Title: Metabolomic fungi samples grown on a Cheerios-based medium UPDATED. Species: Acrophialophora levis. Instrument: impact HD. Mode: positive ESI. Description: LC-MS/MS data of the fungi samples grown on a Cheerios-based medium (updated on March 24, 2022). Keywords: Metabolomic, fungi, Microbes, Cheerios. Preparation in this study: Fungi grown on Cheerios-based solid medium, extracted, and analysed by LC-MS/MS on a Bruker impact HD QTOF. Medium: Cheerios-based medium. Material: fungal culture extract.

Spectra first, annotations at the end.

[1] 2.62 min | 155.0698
79.054, Intensität 141 [C6H7+ (C2H4O3 lost)]
81.070, Intensität 195 [C6H9+ (C2H2O3 lost)]
83.012, Intensität 102 [C4H3O2+ (C4H8O lost)]
105.044, Intensität 37
109.065, Intensität 154 [C7H9O+ (CH2O2 lost)]
110.067, Intensität 33
127.075, Intensität 78 [C7H11O2+ (CO lost)]
137.058, Intensität 40
155.070, Intensität 999 [C8H11O3+ precursor]
[2] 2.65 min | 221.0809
149.059, Intensität 59 [C9H9O2+ (C3H4O2 lost)]
150.066, Intensität 41
177.054, Intensität 249 [C10H9O3+ (C2H4O lost)]
178.062, Intensität 376 [C10H10O3+•]
179.067, Intensität 42
188.046, Intensität 78
205.049, Intensität 97 [C11H9O4+ (CH4 lost)]
206.057, Intensität 999 [C11H10O4+•]
207.060, Intensität 95
221.081, Intensität 936 [C12H13O4+ precursor]
[3] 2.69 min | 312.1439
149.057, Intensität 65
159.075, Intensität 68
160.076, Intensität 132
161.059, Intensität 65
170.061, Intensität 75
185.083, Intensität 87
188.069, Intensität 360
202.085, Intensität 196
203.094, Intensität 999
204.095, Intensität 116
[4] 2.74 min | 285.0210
92.049, Intensität 684 [C6H6N+ from *c1ccc(N)cc1]
93.054, Intensität 30
108.044, Intensität 999 [C6H6NO+ (C4H4ClN3OS lost)]
109.048, Intensität 50
109.065, Intensität 32
110.059, Intensität 75 [C6H8NO+ (C4H2ClN3OS lost)]
130.017, Intensität 115 [C4H5ClN3+ from *Nc1ccc(Cl)nn1]
132.012, Intensität 30
156.011, Intensität 926 [C6H6NO2S+ from *S(=O)(=O)c1ccc(N)cc1]
157.012, Intensität 42
[5] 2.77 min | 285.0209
80.048, Intensität 57 [C5H6N+]
92.049, Intensität 689 [C6H6N+ from *c1ccc(N)cc1]
93.051, Intensität 56
108.044, Intensität 999 [C6H6NO+ (C4H4ClN3OS lost)]
109.047, Intensität 59
130.017, Intensität 85 [C4H5ClN3+ from *Nc1ccc(Cl)nn1]
132.015, Intensität 40
156.011, Intensität 823 [C6H6NO2S+ from *S(=O)(=O)c1ccc(N)cc1]
157.013, Intensität 64
158.008, Intensität 46
[6] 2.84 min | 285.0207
92.049, Intensität 664 [C6H6N+ from *c1ccc(N)cc1]
93.054, Intensität 54
97.065, Intensität 27
108.044, Intensität 999 [C6H6NO+ (C4H4ClN3OS lost)]
109.045, Intensität 76
110.059, Intensität 70 [C6H8NO+ (C4H2ClN3OS lost)]
120.055, Intensität 29 [C6H6N3+ (C4H4ClNO2S lost)]
130.017, Intensität 106
156.011, Intensität 556 [C6H6NO2S+ from *S(=O)(=O)c1ccc(N)cc1]
157.014, Intensität 66
[7] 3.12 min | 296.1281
123.080, Intensität 80
207.103, Intensität 108 [C15H13N+•]
235.097, Intensität 94
238.086, Intensität 94 [C15H12NO2+ (C3H6O lost)]
251.093, Intensität 89
252.101, Intensität 183 [C16H14NO2+ (C2H4O lost)]
266.082, Intensität 111
280.097, Intensität 999 [C17H14NO3+ (CH4 lost)]
281.103, Intensität 364
296.128, Intensität 530 [C18H18NO3+ precursor]
[8] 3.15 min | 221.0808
149.059, Intensität 67 [C9H9O2+ (C3H4O2 lost)]
160.051, Intensität 34
177.054, Intensität 302 [C10H9O3+ (C2H4O lost)]
178.062, Intensität 425 [C10H10O3+•]
179.064, Intensität 37
188.047, Intensität 78
205.050, Intensität 95
206.057, Intensität 903 [C11H10O4+•]
207.060, Intensität 100
221.081, Intensität 999 [C12H13O4+ precursor]
[9] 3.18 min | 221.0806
149.059, Intensität 59 [C9H9O2+ (C3H4O2 lost)]
163.038, Intensität 35
177.055, Intensität 241 [C10H9O3+ (C2H4O lost)]
178.062, Intensität 377 [C10H10O3+•]
179.067, Intensität 41
188.047, Intensität 70
205.049, Intensität 121 [C11H9O4+ (CH4 lost)]
206.057, Intensität 999 [C11H10O4+•]
207.061, Intensität 100
221.081, Intensität 938 [C12H13O4+ precursor]
[10] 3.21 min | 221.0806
149.060, Intensität 47 [C9H9O2+ (C3H4O2 lost)]
150.066, Intensität 45
177.055, Intensität 254 [C10H9O3+ (C2H4O lost)]
178.062, Intensität 351 [C10H10O3+•]
179.064, Intensität 34
188.046, Intensität 76
205.049, Intensität 91 [C11H9O4+ (CH4 lost)]
206.057, Intensität 999 [C11H10O4+•]
207.061, Intensität 99
221.081, Intensität 852 [C12H13O4+ precursor]
[11] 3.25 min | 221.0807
149.059, Intensität 52 [C9H9O2+ (C3H4O2 lost)]
150.068, Intensität 40
177.054, Intensität 259 [C10H9O3+ (C2H4O lost)]
178.061, Intensität 389 [C10H10O3+•]
179.068, Intensität 28
188.047, Intensität 60
205.050, Intensität 94 [C11H9O4+ (CH4 lost)]
206.057, Intensität 999 [C11H10O4+•]
207.060, Intensität 112
221.081, Intensität 888 [C12H13O4+ precursor]
[12] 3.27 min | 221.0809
149.059, Intensität 58 [C9H9O2+ (C3H4O2 lost)]
150.067, Intensität 49
164.044, Intensität 28
177.055, Intensität 263 [C10H9O3+ (C2H4O lost)]
178.062, Intensität 409 [C10H10O3+•]
188.046, Intensität 63
205.050, Intensität 99
206.057, Intensität 999 [C11H10O4+•]
207.060, Intensität 97
221.081, Intensität 927 [C12H13O4+ precursor]
[13] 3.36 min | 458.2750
101.023, Intensität 104 [C4H5O3+]
102.091, Intensität 56 [C5H12NO+]
123.116, Intensität 159 [C9H15+]
129.054, Intensität 107 [C6H9O3+]
173.081, Intensität 232 [C8H13O4+]
230.139, Intensität 999 [C11H20NO4+]
231.143, Intensität 129
256.060, Intensität 162
443.145, Intensität 81
458.274, Intensität 130 [C23H40NO8+ precursor]
[14] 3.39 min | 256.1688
152.062, Intensität 192 [C12H8+•]
153.065, Intensität 29
165.070, Intensität 200
166.077, Intensität 98
167.085, Intensität 999 [C13H11+ (C4H11NO lost)]
168.089, Intensität 130
[15] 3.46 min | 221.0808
149.060, Intensität 57 [C9H9O2+ (C3H4O2 lost)]
150.067, Intensität 44
177.054, Intensität 208 [C10H9O3+ (C2H4O lost)]
178.061, Intensität 363 [C10H10O3+•]
179.066, Intensität 38
188.046, Intensität 79
205.050, Intensität 98
206.057, Intensität 999 [C11H10O4+•]
207.059, Intensität 80
221.081, Intensität 903 [C12H13O4+ precursor]
[16] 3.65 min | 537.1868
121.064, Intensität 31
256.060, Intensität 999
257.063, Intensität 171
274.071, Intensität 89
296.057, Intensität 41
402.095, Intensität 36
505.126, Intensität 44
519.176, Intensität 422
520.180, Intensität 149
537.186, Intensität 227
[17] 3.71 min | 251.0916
135.043, Intensität 999 [C8H7O2+ (C5H8O3 lost)]
149.060, Intensität 191 [C9H9O2+ (C4H6O3 lost)]
163.039, Intensität 161 [C9H7O3+ (C4H8O2 lost)]
177.054, Intensität 582 [C10H9O3+ (C3H6O2 lost)]
177.091, Intensität 442 [C11H13O2+ (C2H2O3 lost)]
187.075, Intensität 109 [C12H11O2+ (CH2O2 + H2O lost)]
191.033, Intensität 903 [C10H7O4+ (C3H8O lost)]
205.086, Intensität 120 [C12H13O3+ (CH2O2 lost)]
215.071, Intensität 127
233.081, Intensität 209
[18] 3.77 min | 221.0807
149.059, Intensität 60 [C9H9O2+ (C3H4O2 lost)]
150.067, Intensität 52
177.054, Intensität 285 [C10H9O3+ (C2H4O lost)]
178.061, Intensität 325 [C10H10O3+•]
179.068, Intensität 28
188.047, Intensität 64
205.049, Intensität 118 [C11H9O4+ (CH4 lost)]
206.057, Intensität 999 [C11H10O4+•]
207.060, Intensität 100
221.081, Intensität 942 [C12H13O4+ precursor]
[19] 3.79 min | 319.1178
165.054, Intensität 676 [C9H9O3+ (C8H10O3 lost)]
166.026, Intensität 65
166.057, Intensität 75
181.049, Intensität 999 [C9H9O4+ (C8H10O2 lost)]
182.053, Intensität 81
223.095, Intensität 89 [C12H15O4+ (C5H4O2 lost)]
236.068, Intensität 94
251.090, Intensität 464 [C13H15O5+ (C4H4O lost)]
259.096, Intensität 58 [C15H15O4+ (C2H4O2 lost)]
287.091, Intensität 51 [C16H15O5+ (CH4O lost)]
[20] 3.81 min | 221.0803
149.060, Intensität 61 [C9H9O2+ (C3H4O2 lost)]
161.057, Intensität 30
177.054, Intensität 237 [C10H9O3+ (C2H4O lost)]
178.062, Intensität 350 [C10H10O3+•]
179.067, Intensität 35
188.047, Intensität 53
205.049, Intensität 73 [C11H9O4+ (CH4 lost)]
206.057, Intensität 999 [C11H10O4+•]
207.061, Intensität 83
221.081, Intensität 858 [C12H13O4+ precursor]

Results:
1 (155.0698): C8H11O3+; most likely C8H10O3 as [M+H]+. No structure assigned. Likely class: Pyrans.
Possible structures for C8H10O3 [M+H]+ (probability): 4-hydroxy-3,5,6-trimethyl-2H-pyran-2-one, Cc1oc(=O)c(C)c(O)c1C 0.30 | 3-hydroxy-2,5,6-trimethylpyran-4-one, Cc1oc(C)c(O)c(=O)c1C 0.06 | Marilactone, CCc1cc(O)c(C)c(=O)o1 0.04 | something else 0.60
2 (221.0809): C12H12O4, [M+H]+: Eugenitin or an isomer (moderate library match). COc1cc2oc(C)cc(=O)c2c(O)c1C. (Benzopyrans)
3 (312.1439): No confident match or formula.
4 (285.0210): Neutral formula C10H9ClN4O2S ([M+H]+); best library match Sulfachloropyridazine, SMILES n1nc(Cl)ccc1NS(=O)(=O)c1ccc(N)cc1. (Benzene and substituted derivatives)
5 (285.0209): Sulfachloropyridazine, C10H9ClN4O2S, [M+H]+, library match (level 2). SMILES Nc1ccc(S(=O)(=O)Nc2ccc(Cl)nn2)cc1. (Benzene and substituted derivatives)
6 (285.0207): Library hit: Sulfachloropyridazine; C10H9ClN4O2S; [M+H]+; Nc1ccc(S(=O)(=O)Nc2ccc(Cl)nn2)cc1. Belongs to Benzene and substituted derivatives.
7 (296.1281): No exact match. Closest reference: 6,7-Dimethoxy-1-phenyl-3,4-dihydro-isoquinoline, COc1cc2c(cc1OC)C(c1ccccc1)=NCC2 ([M+H]+ 268.1332), shifted by +27.9949 (+CO). Ion C18H18NO3+, neutral C18H17NO3. The formula is firmer than the structure.
8 (221.0808): Level 3: C12H12O4 | [M+H]+ | Eugenitin or isomer | COc1cc2oc(C)cc(=O)c2c(O)c1C. Compound class: Organoheterocyclic compounds > Benzopyrans.
9 (221.0806): Level 3: C12H12O4 | [M+H]+ | Eugenitin or isomer | COc1cc2oc(C)cc(=O)c2c(O)c1C. Compound class: Organoheterocyclic compounds > Benzopyrans.
10 (221.0806): C12H12O4, [M+H]+: Eugenitin or an isomer (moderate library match). COc1cc2oc(C)cc(=O)c2c(O)c1C. Class: Benzopyrans.
11 (221.0807): Formula C12H12O4, ion [M+H]+. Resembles Eugenitin (COc1cc2oc(C)cc(=O)c2c(O)c1C) but not peak for peak; possibly an isomer. Class: Organoheterocyclic compounds > Benzopyrans.
12 (221.0809): Formula C12H12O4, ion [M+H]+. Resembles Eugenitin (COc1cc2oc(C)cc(=O)c2c(O)c1C) but not peak for peak; possibly an isomer. Compound class: Organoheterocyclic compounds > Benzopyrans.
13 (458.2750): C23H40NO8+; most likely C23H39NO8 as [M+H]+. No structure assigned. Likely class: Carboxylic acids and derivatives.
Possible structures for C23H39NO8 [M+H]+ (probability): CCOC(=O)CCC(=O)OCCN1C(C)(C)CC(OC(=O)CCC(=O)OCC)CC1(C)C (in silico) 0.22 | something else 0.78
14 (256.1688): Composition C17H22NO+; not identified further. Likely class: Benzene and substituted derivatives.
15 (221.0808): Tentative: Eugenitin (C12H12O4, [M+H]+), COc1cc2oc(C)cc(=O)c2c(O)c1C, or a close isomer. Belongs to Organoheterocyclic compounds / Benzopyrans.
16 (537.1868): Not annotated.
17 (251.0916): C13H15O5+; most likely C13H14O5 as [M+H]+. No structure assigned. Likely class: Isocoumarins and derivatives.
Possible structures for C13H14O5 [M+H]+ (probability): COc1cc(O)c2c(=O)oc(CC(C)O)cc2c1 0.14 | something else 0.86
18 (221.0807): [M+H]+ of C12H12O4. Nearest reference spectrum Eugenitin, COc1cc2oc(C)cc(=O)c2c(O)c1C; the fit is partial, so an isomer is as likely. Belongs to Organoheterocyclic compounds > Benzopyrans.
19 (319.1178): Putatively Dechlorogriseofulvin (C17H18O6, [M+H]+): c1(OC)cc(OC)c2c(c1)OC1(C2=O)C(OC)=CC(=O)CC1C. (Organoheterocyclic compounds / Benzofurans)
20 (221.0803): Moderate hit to Eugenitin, COc1cc2oc(C)cc(=O)c2c(O)c1C; C12H12O4 as [M+H]+. The formula is firmer than the structure. (Organoheterocyclic compounds > Benzopyrans)
